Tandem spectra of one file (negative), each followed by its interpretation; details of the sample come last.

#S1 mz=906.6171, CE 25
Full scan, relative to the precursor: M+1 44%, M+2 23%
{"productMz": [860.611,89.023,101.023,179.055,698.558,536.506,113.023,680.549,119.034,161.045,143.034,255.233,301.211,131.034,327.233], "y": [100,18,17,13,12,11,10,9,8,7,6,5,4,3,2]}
Composition C47H88NO15-; not identified further. Likely class: Sphingolipids. RT 509 s.
Peaks:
860.611: C46H86NO13- loss of CH2O2
698.558: C40H76NO8-
255.233: C16H31O2-
179.055: C6H11O6-
161.045: C6H9O5-
143.034: C6H7O4-
119.034: C4H7O4-
101.023: C4H5O3-
89.023: C3H5O3-

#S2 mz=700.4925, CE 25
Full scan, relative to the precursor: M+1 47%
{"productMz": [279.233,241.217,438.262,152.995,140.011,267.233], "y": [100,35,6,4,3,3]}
[M-H]- of PE 15:0_18:2, C38H72NO8P (rule-based lipid annotation). Chain lengths come from the fragments; sn-positions and double-bond positions are open. RT 512 s.
Peaks:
438.262: C20H41NO7P-
279.233: C18H31O2-
241.217: C15H29O2-

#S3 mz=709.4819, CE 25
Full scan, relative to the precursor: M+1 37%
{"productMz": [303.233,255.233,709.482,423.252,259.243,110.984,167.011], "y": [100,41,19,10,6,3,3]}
C40H70O8P-; most likely C40H71O8P as [M-H]-. No structure assigned. RT 508 s.
Peaks:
709.482: C40H70O8P- precursor
423.252: C20H40O7P-
303.233: C20H31O2-
259.243: C19H31-
255.233: C16H31O2-
Ranked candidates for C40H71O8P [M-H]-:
CCCCCC=CCC=CCC=CCC=CCCCC(=O)OC(COC(=O)CCCCCCCCCCCCCCC)COP(=O)(O)OC (in silico), p=0.16
CCC=CCC=CCC=CCCCCCCCC(=O)OC(COC(=O)CCCCCCCC=CCCCCCCCC)COP(=O)(O)OC, p=0.11
CCCCCC=CCC=CCC=CCC=CCCCC(=O)OC(COC(=O)CCCCCCCCCCCCCCC)COP(=O)(O)CO, p=0.04
CCCCC=CCCCCCCCC(=O)OCC(COP(=O)(O)OC)OC(=O)CCCCCCCCC=CCC=CCC=CCCCCC, p=0.04
CCC=CCC=CCC=CCC=CCCCCCCC(=O)OC(COC(=O)CCCCCCCCCCCCCC)COP(=O)(O)OCC, p=0.04
other, p=0.61

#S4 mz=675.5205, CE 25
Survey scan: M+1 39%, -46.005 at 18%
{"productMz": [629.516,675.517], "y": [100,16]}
Composition C41H71O7-; not identified further. RT 508 s.
Peaks:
675.517: C41H71O7- precursor
629.516: C40H69O5- loss of CH2O2

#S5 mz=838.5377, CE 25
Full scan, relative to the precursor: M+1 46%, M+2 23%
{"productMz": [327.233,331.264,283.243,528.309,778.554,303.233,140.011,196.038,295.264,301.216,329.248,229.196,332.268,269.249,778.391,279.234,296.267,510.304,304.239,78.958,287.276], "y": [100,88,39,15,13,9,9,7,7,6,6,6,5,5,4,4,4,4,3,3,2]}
Lipid: PE 22:4_22:6 (C49H78NO8P, [M-H]-). RT 508 s.
Peaks:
528.309: C27H47NO7P-
331.264: C22H35O2-
329.248: C22H33O2-
327.233: C22H31O2-
303.233: C20H31O2-
301.216: C20H29O2-
295.264: C19H35O2-
283.243: C21H31-
269.249: C17H33O2-
229.196: C17H25-
196.038: C5H11NO5P-
140.011: C2H7NO4P-

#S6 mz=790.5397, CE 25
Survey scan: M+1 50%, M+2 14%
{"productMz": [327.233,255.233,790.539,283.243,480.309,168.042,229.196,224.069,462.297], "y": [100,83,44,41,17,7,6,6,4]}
Composition C45H77NO8P-; not identified further. RT 511 s.
Peaks:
790.539: C45H77NO8P- precursor
480.309: C23H47NO7P-
327.233: C22H31O2-
283.243: C21H31-
255.233: C16H31O2-
229.196: C17H25-
224.069: C7H15NO5P-
168.042: C4H11NO4P-

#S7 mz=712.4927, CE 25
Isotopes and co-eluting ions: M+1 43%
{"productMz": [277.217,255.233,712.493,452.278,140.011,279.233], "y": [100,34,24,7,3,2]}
Lipid: PE 16:0_18:3 (C39H72NO8P, [M-H]-). RT 513 s.
Peaks:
712.493: C39H71NO8P- precursor
452.278: C21H43NO7P-
277.217: C18H29O2-
255.233: C16H31O2-

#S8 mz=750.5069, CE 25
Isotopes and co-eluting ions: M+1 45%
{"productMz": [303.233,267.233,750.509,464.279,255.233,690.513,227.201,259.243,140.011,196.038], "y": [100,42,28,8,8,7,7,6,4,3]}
Level 3: PE 17:1_20:4 | C42H74NO8P | [M-H]-. RT 510 s.
Peaks:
750.509: C42H73NO8P- precursor
464.279: C22H43NO7P-
303.233: C20H31O2-
267.233: C17H31O2-
259.243: C19H31-
255.233: C16H31O2-
227.201: C14H27O2-

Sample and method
Species: Mus musculus
Instrument: Thermo Q Exactive Plus Orbitrap
Method: negative mode, reversed phase C18
Treatment: 24 h fasting, no NAC
Genotype: wild type
Material: liver
This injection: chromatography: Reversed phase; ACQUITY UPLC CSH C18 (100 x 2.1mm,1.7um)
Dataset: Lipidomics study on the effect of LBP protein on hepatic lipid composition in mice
